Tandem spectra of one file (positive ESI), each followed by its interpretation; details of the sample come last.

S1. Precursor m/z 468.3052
• 59.050	117 <C3H7O+>
• 69.007	44
• 86.096	100 <C5H12N+>
• 87.044	125 <C4H7O2+>
• 92.044	99
• 101.059	78 <C5H9O2+>
• 104.107	863 <C5H14NO+>
• 166.949	52
• 180.975	52
• 184.072	999 <C5H15NO4P+>
• 201.940	50
• 245.030	50
• 285.880	50
• 332.834	59
Assignment: Lipid: LPC 14:0 (C22H46NO7P, [M+H]+). Observed at 14.6 min.

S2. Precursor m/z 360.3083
• 56.050	222 <C3H6N+>
• 57.070	145 <C4H9+>
• 71.086	145 <C5H11+>
• 86.060	190 <C4H8NO+>
• 95.085	46 <C7H11+>
• 104.070	999 <C4H10NO2+>
• 107.966	323
• 122.081	213 <C4H12NO3+>
• 342.297	45 <C20H40NO3+ (H2O lost)>
Assignment: Ion C20H42NO4+, likely [M+H]+ of C20H41NO4; structure open. Class: Fatty Acyls. Estimated probability 0.95. Observed at 14.7 min.
Chance of each structure for C20H41NO4 [M+H]+: [2-amino-3-hydroxy-2-(hydroxymethyl)propyl] hexadecanoate, CCCCCCCCCCCCCCCC(=O)OCC(N)(CO)CO (0.26); [bis(2-hydroxyethyl)amino] hexadecanoate, CCCCCCCCCCCCCCCC(=O)ON(CCO)CCO (0.07); not listed (0.67)

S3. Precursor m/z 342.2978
• 56.050	119 <C3H6N+>
• 56.983	65
• 57.070	153 <C4H9+>
• 61.931	72
• 71.086	64 <C5H11+>
• 73.047	138
• 81.070	134 <C6H9+>
• 83.086	98 <C6H11+>
• 88.075	128 <C4H10NO+>
• 89.060	999
• 91.057	886
• 95.016	341
• 95.085	170 <C7H11+>
• 98.984	144
• 99.044	130 <C5H7O2+>
• 104.070	985 <C4H10NO2+>
• 109.101	118 <C8H13+>
• 133.085	346
• 155.142	295 <C10H19O+ (C10H21NO2 lost)>
• 255.230	300 <C16H31O2+ (C4H9NO lost)>
• 318.875	74
• 342.300	103 <C20H40NO3+ precursor>
Assignment: Composition C20H40NO3+; not identified further. Estimated probability 0.95. Observed at 14.7 min.

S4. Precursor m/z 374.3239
• 56.050	107 <C3H6N+>
• 57.070	183 <C4H9+>
• 62.952	41
• 71.086	74 <C5H11+>
• 74.060	41 <C3H8NO+>
• 83.049	56 <C5H7O+>
• 83.085	58 <C6H11+>
• 86.060	267 <C4H8NO+>
• 98.984	330
• 101.059	235 <C5H9O2+>
• 104.070	999 <C4H10NO2+>
• 107.966	80
• 111.044	97 <C6H7O2+>
• 112.047	81
• 122.080	284 <C4H12NO3+>
• 122.930	46
• 129.053	291 <C6H9O3+>
• 130.057	75
• 147.064	90 <C6H11O4+>
• 205.084	43
• 229.826	48
• 244.895	52
• 273.910	54
• 356.312	65
Assignment: Ion C21H44NO4+, likely [M+H]+ of C21H43NO4; structure open. Class: Fatty Acyls. Estimated probability 0.94. Observed at 14.9 min.
Chance of each structure for C21H43NO4 [M+H]+: CCCCCCCCCCCCCCCCC(=O)ON(CCO)CCO (in silico) (0.18); CCCCCCCCCCCCCCCCC(=O)NC(CO)(CO)CO (0.05); CCCCCCCCCCCCCCCCC(=O)OCC(N)(CO)CO (in silico) (0.04); not listed (0.73)

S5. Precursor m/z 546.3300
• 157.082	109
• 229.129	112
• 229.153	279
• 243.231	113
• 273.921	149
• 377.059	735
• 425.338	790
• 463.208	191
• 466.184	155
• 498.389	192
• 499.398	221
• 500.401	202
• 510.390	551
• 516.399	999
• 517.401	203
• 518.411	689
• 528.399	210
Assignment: No confident match or formula. Observed at 15.0 min.

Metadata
Organism or sample type: Theonella swinhoei
Instrument: Q Exactive
Sample: strain: yellow chemotype
Title: Theonella swinhoei (yellow chemotype) and Entotheonella enriched cell fractions
